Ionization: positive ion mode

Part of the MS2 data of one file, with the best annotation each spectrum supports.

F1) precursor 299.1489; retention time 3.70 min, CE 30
57.034 (12) C3H5O+
61.029 (8) C2H5O2+
69.034 (77) C4H5O+
83.050 (25) C5H7O+
84.916 (7)
85.029 (21) C4H5O2+
107.086 (55) C8H11+
111.044 (19) C6H7O2+
119.086 (10) C9H11+
121.923 (8)
129.055 (35) C6H9O3+
133.065 (21) C9H9O+
135.081 (100) C9H11O+
147.065 (22) C6H11O4+
165.076 (28) C6H13O5+
176.956 (7)
209.200 (11)
Best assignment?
Ion C15H23O6+, likely [M+H]+ of C15H22O6; structure open. (p = 0.97).
Possible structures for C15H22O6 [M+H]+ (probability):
- 0.14 Cc1ccc(C2OCC(O)C(C(O)C(O)CO)O2)cc1C
- 0.11 Cc1ccc(C2OC(CO)C(O)C(C(O)CO)O2)cc1C
- 0.05 Cc1ccc(C2OCC(O)C(C(O)C(O)CO)O2)c(C)c1
- 0.70 not listed

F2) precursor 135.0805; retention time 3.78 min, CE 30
79.055 (5) C6H7+ loss of C3H4O
91.055 (17) C7H7+ loss of C2H4O
105.070 (14) C8H9+ loss of CH2O
107.086 (100) C8H11+ loss of CO
109.065 (8) C7H9O+ loss of C2H2
135.081 (7) precursor
What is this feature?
The ion is C9H11O+. (p = 1.00)

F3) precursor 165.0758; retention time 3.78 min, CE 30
55.055 (7) C4H7+
57.034 (10) C3H5O+
61.029 (9) C2H5O2+
69.034 (100) C4H5O+ loss of C2H8O4
71.050 (5) C4H7O+ loss of C2H6O4
73.029 (7) C3H5O2+ loss of C3H8O3
83.050 (41) C5H7O+ loss of CH6O4
85.029 (35) C4H5O2+ loss of C2H8O3
87.045 (9) C4H7O2+ loss of C2H6O3
99.044 (4) C5H7O2+ loss of CH6O3
103.039 (13) C4H7O3+ loss of C2H6O2
111.044 (21) C6H7O2+ loss of 3 H2O
129.055 (18) C6H9O3+ loss of 2 H2O
147.065 (7) C6H11O4+ loss of H2O
Which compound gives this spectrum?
The ion is C6H13O5+. Class: Organooxygen compounds. (p = 1.00)

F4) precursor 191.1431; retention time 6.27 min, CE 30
68.910 (1)
68.912 (2)
76.953 (1)
95.086 (2) C7H11+ loss of C6H8O
97.065 (3) C6H9O+ loss of C7H10
104.910 (1)
121.101 (3) C9H13+ loss of C4H6O
131.086 (2) C10H11+ loss of C3H8O
133.101 (3) C10H13+ loss of C3H6O
191.143 (100) precursor
Annotation?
Ion C13H19O+, likely [M+H]+ of C13H18O; structure open. (p = 0.95).
Possible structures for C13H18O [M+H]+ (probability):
- 0.40 4-[(E)-but-2-enylidene]-3,5,5-trimethylcyclohex-2-en-1-one, CC=CC=C1C(C)=CC(=O)CC1(C)C
- 0.06 4-but-3-enylidene-3,5,5-trimethylcyclohex-2-en-1-one, C=CCC=C1C(C)=CC(=O)CC1(C)C
- 0.04 6-ethenyl-4a-methyl-3,4,5,6,7,8-hexahydronaphthalen-2-one, C=CC1CCC2=CC(=O)CCC2(C)C1
- 0.03 8-methyltricyclo[6.3.1.01,6]dodec-6-en-9-one, CC12C=C3CCCCC3(CCC1=O)C2
- 0.47 not listed

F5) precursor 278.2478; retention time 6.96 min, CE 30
55.055 (11) C4H7+
57.071 (56) C4H9+
67.055 (67) C5H7+
69.070 (12) C5H9+
81.070 (100) C6H9+
83.086 (12) C6H11+
93.070 (37) C7H9+
95.086 (81) C7H11+
107.086 (36) C8H11+
109.101 (65) C8H13+
119.086 (9) C9H11+
121.101 (23) C9H13+
123.117 (34) C9H15+
131.086 (12) C10H11+
133.101 (13) C10H13+
135.117 (25) C10H15+
137.132 (22) C10H17+
145.101 (11) C11H13+
147.044 (33)
147.117 (16) C11H15+
148.047 (35)
149.132 (19) C11H17+
159.117 (13)
161.133 (15) C12H17+
163.148 (33) C12H19+
165.055 (50)
166.058 (56)
173.133 (14)
187.148 (17)
204.110 (19)
221.117 (18)
222.120 (58)
233.226 (11)
243.210 (43)
261.221 (85) C18H29O+ loss of NH3
278.247 (61) precursor
Annotation?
The ion is C18H32NO+. (p = 0.96)

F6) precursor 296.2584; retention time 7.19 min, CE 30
50.043 (5)
57.016 (5)
67.055 (14) C5H7+
69.070 (9) C5H9+
71.086 (68) C5H11+
79.055 (7) C6H7+
81.070 (35) C6H9+
83.086 (10) C6H11+
91.055 (11) C7H7+
93.070 (10) C7H9+
95.086 (28) C7H11+
99.081 (64) C6H11O+
105.070 (9) C8H9+
107.086 (8) C8H11+
109.102 (9) C8H13+
119.086 (12) C9H11+
121.101 (8) C9H13+
131.086 (7) C10H11+
135.117 (9) C10H15+
147.117 (65) C11H15+
149.103 (6)
161.132 (7) C12H17+
163.111 (7)
163.148 (10) C12H19+
165.127 (17) C11H17O+
167.143 (11) C11H19O+
181.158 (7) C12H21O+
209.209 (7)
213.228 (7)
243.211 (22) C18H27+ loss of 2 H2O + NH3
261.220 (34)
279.232 (100) C18H31O2+ loss of NH3
296.258 (48) precursor
What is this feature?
The ion is C18H34NO2+. (p = 0.99)

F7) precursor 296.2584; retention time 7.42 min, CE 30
57.071 (65) C4H9+
67.055 (33) C5H7+
69.071 (8) C5H9+
71.086 (68) C5H11+
79.055 (8) C6H7+
81.070 (48) C6H9+
93.070 (13) C7H9+
95.086 (31) C7H11+
97.102 (8) C7H13+
107.086 (5) C8H11+
109.102 (11) C8H13+
121.101 (34) C9H13+
123.081 (9) C8H11O+
123.117 (19) C9H15+
133.102 (6) C10H13+
135.117 (8) C10H15+
139.112 (12) C9H15O+
141.127 (100) C9H17O+
142.907 (5)
149.133 (7) C11H17+
156.138 (7) C9H18NO+
169.159 (7) C11H21O+
176.046 (6)
181.159 (7) C12H21O+
183.138 (52) C11H19O2+
195.174 (7) C13H23O+
197.934 (5)
200.920 (6)
218.868 (12)
243.210 (10)
251.236 (11)
261.221 (21) C18H29O+ loss of H2O + NH3
273.863 (6)
278.247 (9)
279.232 (61)
296.259 (46) precursor
Identity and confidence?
The ion is C18H34NO2+. (p = 1.00)

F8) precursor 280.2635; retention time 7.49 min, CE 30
55.055 (38) C4H7+
57.071 (28) C4H9+
67.055 (48) C5H7+
68.958 (13)
69.070 (54) C5H9+
79.055 (15) C6H7+
81.070 (84) C6H9+
83.086 (29) C6H11+
93.070 (28) C7H9+
95.086 (81) C7H11+
97.102 (33) C7H13+
102.946 (11)
103.039 (13)
105.070 (13) C8H9+
107.086 (12) C8H11+
109.101 (41) C8H13+
111.080 (12) C7H11O+
119.086 (17) C9H11+
123.117 (14) C9H15+
133.101 (34) C10H13+
147.117 (30) C11H15+
161.133 (17)
175.148 (21)
179.179 (13) C13H23+
189.163 (14)
245.226 (80) C18H29+ loss of H2O + NH3
263.237 (79) C18H31O+ loss of NH3
280.263 (100) precursor
Annotation?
The ion is C18H34NO+. (p = 1.00)

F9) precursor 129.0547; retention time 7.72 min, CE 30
53.039 (12) C4H5+ loss of C2H4O3
54.927 (8)
55.019 (37) C3H3O+ loss of C3H6O2
55.055 (65) C4H7+ loss of C2H2O3
55.935 (58)
56.975 (11)
56.983 (9)
57.034 (31) C3H5O+ loss of C3H4O2
61.029 (22) C2H5O2+ loss of C4H4O
69.034 (69) C4H5O+ loss of C2H4O2
71.050 (10) C4H7O+ loss of C2H2O2
83.050 (100) C5H7O+ loss of CH2O2
84.045 (31)
85.029 (61) C4H5O2+ loss of C2H4O
88.969 (13)
99.044 (14) C5H7O2+ loss of CH2O
106.906 (9)
111.044 (25) C6H7O2+ loss of H2O
What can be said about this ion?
The ion is C6H9O3+. Possibly formed in the source. (p = 1.00)

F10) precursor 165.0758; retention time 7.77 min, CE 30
55.018 (8) C3H3O+
57.034 (20) C3H5O+
61.029 (9) C2H5O2+
64.032 (8)
69.034 (100) C4H5O+ loss of C2H8O4
73.029 (8) C3H5O2+ loss of C3H8O3
83.050 (41) C5H7O+ loss of CH6O4
85.029 (37) C4H5O2+ loss of C2H8O3
99.044 (14) C5H7O2+ loss of CH6O3
103.039 (12) C4H7O3+ loss of C2H6O2
111.044 (24) C6H7O2+ loss of 3 H2O
119.085 (11)
127.072 (8)
129.055 (12) C6H9O3+ loss of 2 H2O
137.060 (15)
147.065 (11) C6H11O4+ loss of H2O
What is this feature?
The ion is C6H13O5+. (p = 1.00).
Possible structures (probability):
- 0.30 Mannitol, OCC(O)C(O)C(O)C(O)CO as [M+H-H2O]+
- 0.08 1,5-anhydro-glucitol, OCC1OCC(O)C(O)C1O as [M+H]+
- 0.04 2-(hydroxymethyl)pentane-1,2,3,4,5-pentol, OCC(O)C(O)C(O)(CO)CO as [M+H-H2O]+
- 0.03 OCC(O)C(O)C(O)CC(O)O as [M+H-H2O]+ (in silico)
- 0.55 not listed

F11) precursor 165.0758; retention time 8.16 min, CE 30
55.055 (9) C4H7+
57.034 (19) C3H5O+
61.029 (14) C2H5O2+
69.034 (100) C4H5O+ loss of C2H8O4
73.029 (6) C3H5O2+ loss of C3H8O3
78.975 (7)
81.034 (10) C5H5O+ loss of CH8O4
83.050 (38) C5H7O+ loss of CH6O4
85.029 (29) C4H5O2+ loss of C2H8O3
87.044 (6) C4H7O2+ loss of C2H6O3
99.045 (14) C5H7O2+ loss of CH6O3
103.039 (11) C4H7O3+ loss of C2H6O2
109.101 (14)
111.044 (20) C6H7O2+ loss of 3 H2O
119.086 (13)
121.126 (5)
129.055 (19) C6H9O3+ loss of 2 H2O
137.060 (23)
137.096 (17)
Identity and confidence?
The ion is C6H13O5+. Class: Organooxygen compounds. (p = 1.00).
Possible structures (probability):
- 0.30 Mannitol, OCC(O)C(O)C(O)C(O)CO as [M+H-H2O]+
- 0.08 1,5-anhydro-glucitol, OCC1OCC(O)C(O)C1O as [M+H]+
- 0.04 2-(hydroxymethyl)pentane-1,2,3,4,5-pentol, OCC(O)C(O)C(O)(CO)CO as [M+H-H2O]+
- 0.03 OCC(O)C(O)C(O)CC(O)O as [M+H-H2O]+ (in silico)
- 0.55 not listed

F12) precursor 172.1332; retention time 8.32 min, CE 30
59.050 (5) C3H7O+
67.055 (64) C5H7+
72.045 (8)
81.070 (7) C6H9+ loss of C3H9NO2
83.086 (7) C6H11+ loss of C3H7NO2
89.071 (13)
90.075 (6)
95.086 (6) C7H11+ loss of C2H7NO2
109.102 (100) C8H13+ loss of CH5NO2
119.086 (8) C9H11+ loss of 2 H2O + NH3
137.096 (6) C9H13O+ loss of H2O + NH3
148.977 (5)
155.107 (7) C9H15O2+ loss of NH3
Annotation?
The ion is C9H18NO2+. (p = 1.00)

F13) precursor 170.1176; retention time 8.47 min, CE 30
55.055 (13) C4H7+
57.034 (9) C3H5O+
67.055 (14) C5H7+
69.070 (5) C5H9+
79.055 (59) C6H7+ loss of C3H9NO2
81.070 (14) C6H9+ loss of C3H7NO2
83.086 (12) C6H11+ loss of C3H5NO2
84.082 (6) C5H10N+ loss of C4H6O2
91.055 (14) C7H7+ loss of C2H9NO2
92.050 (50) C6H6N+ loss of C3H10O2
93.058 (52) C6H7N+•
93.070 (82) C7H9+ loss of C2H7NO2
97.102 (12) C7H13+ loss of C2H3NO2
107.086 (73) C8H11+ loss of CH5NO2
109.065 (15) C7H9O+ loss of C2H7NO
110.097 (6) C7H12N+ loss of C2H4O2
111.081 (17) C7H11O+ loss of C2H5NO
117.070 (15) C9H9+ loss of 2 H2O + NH3
119.957 (13)
120.965 (6)
124.112 (6) C8H14N+ loss of CH2O2
125.096 (43) C8H13O+ loss of CH3NO
126.092 (5) C7H12NO+ loss of C2H4O
135.081 (100) C9H11O+ loss of H2O + NH3
137.968 (5)
146.961 (11)
152.107 (18) C9H14NO+ loss of H2O
153.091 (31) C9H13O2+ loss of NH3
170.117 (20) precursor
Which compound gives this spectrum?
The ion is C9H16NO2+. (p = 0.96)

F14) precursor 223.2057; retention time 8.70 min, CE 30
54.908 (2)
57.071 (3) C4H9+
67.055 (4) C5H7+
69.034 (6) C4H5O+
69.071 (3) C5H9+
70.006 (2)
71.050 (2) C4H7O+
71.086 (4) C5H11+
79.055 (2) C6H7+
81.071 (5) C6H9+
83.050 (9) C5H7O+
83.086 (3) C6H11+
86.957 (2)
93.070 (5) C7H9+
95.086 (3) C7H11+
97.065 (46) C6H9O+
97.101 (3) C7H13+
107.086 (3) C8H11+
111.081 (4) C7H11O+
121.101 (4) C9H13+
125.096 (4) C8H13O+ loss of C7H14
158.954 (2)
192.944 (2)
197.802 (2)
209.205 (3)
223.206 (100) precursor
Which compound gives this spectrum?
Ion C15H27O+, likely [M+H]+ of C15H26O; structure open. (p = 0.91)

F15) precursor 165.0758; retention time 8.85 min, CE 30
55.019 (8) C3H3O+
55.055 (16) C4H7+
57.034 (22) C3H5O+
61.029 (22) C2H5O2+
69.034 (100) C4H5O+ loss of C2H8O4
71.050 (15) C4H7O+ loss of C2H6O4
81.034 (10) C5H5O+ loss of CH8O4
83.050 (43) C5H7O+ loss of CH6O4
85.029 (40) C4H5O2+ loss of C2H8O3
105.904 (8)
111.044 (29) C6H7O2+ loss of 3 H2O
129.055 (14) C6H9O3+ loss of 2 H2O
137.060 (11)
What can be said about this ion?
The ion is C6H13O5+. (p = 1.00).
Possible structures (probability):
- 0.30 Mannitol, OCC(O)C(O)C(O)C(O)CO as [M+H-H2O]+
- 0.08 1,5-anhydro-glucitol, OCC1OCC(O)C(O)C1O as [M+H]+
- 0.04 2-(hydroxymethyl)pentane-1,2,3,4,5-pentol, OCC(O)C(O)C(O)(CO)CO as [M+H-H2O]+
- 0.03 OCC(O)C(O)C(O)CC(O)O as [M+H-H2O]+ (in silico)
- 0.55 not listed

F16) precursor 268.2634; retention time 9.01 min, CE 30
55.055 (17) C4H7+
57.071 (23) C4H9+
69.071 (36) C5H9+
71.052 (8)
81.070 (17) C6H9+
83.086 (31) C6H11+
95.086 (13) C7H11+
97.065 (9) C6H9O+
97.102 (22) C7H13+
100.076 (17) C5H10NO+
107.086 (7) C8H11+
111.117 (9) C8H15+
114.092 (10) C6H12NO+
121.101 (9) C9H13+
123.117 (7) C9H15+
135.117 (13) C10H15+
149.132 (10)
163.148 (11)
202.873 (7)
219.803 (7)
220.884 (14)
233.226 (32)
247.096 (7)
251.236 (23)
264.229 (6)
268.263 (100) precursor
What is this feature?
The ion is C17H34NO+. (p = 1.00)

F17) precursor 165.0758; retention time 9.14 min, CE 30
55.055 (7) C4H7+
57.034 (27) C3H5O+
61.029 (11) C2H5O2+
69.034 (100) C4H5O+ loss of C2H8O4
73.029 (9) C3H5O2+ loss of C3H8O3
77.063 (7)
81.034 (9) C5H5O+ loss of CH8O4
83.050 (36) C5H7O+ loss of CH6O4
85.029 (24) C4H5O2+ loss of C2H8O3
99.045 (9) C5H7O2+ loss of CH6O3
103.039 (9) C4H7O3+ loss of C2H6O2
111.044 (18) C6H7O2+ loss of 3 H2O
129.055 (19) C6H9O3+ loss of 2 H2O
131.974 (7)
136.820 (7)
147.065 (12) C6H11O4+ loss of H2O
147.081 (7)
162.111 (7)
Which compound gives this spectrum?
The ion is C6H13O5+. (p = 1.00).
Possible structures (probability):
- 0.30 Mannitol, OCC(O)C(O)C(O)C(O)CO as [M+H-H2O]+
- 0.08 1,5-anhydro-glucitol, OCC1OCC(O)C(O)C1O as [M+H]+
- 0.04 2-(hydroxymethyl)pentane-1,2,3,4,5-pentol, OCC(O)C(O)C(O)(CO)CO as [M+H-H2O]+
- 0.03 OCC(O)C(O)C(O)CC(O)O as [M+H-H2O]+ (in silico)
- 0.55 not listed

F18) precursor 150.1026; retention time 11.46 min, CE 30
68.050 (17) C4H6N+ loss of C4H6N2
109.076 (100) C6H9N2+ loss of C2H3N
150.103 (85) precursor
Identity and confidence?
The ion is C8H12N3+. (p = 1.00)
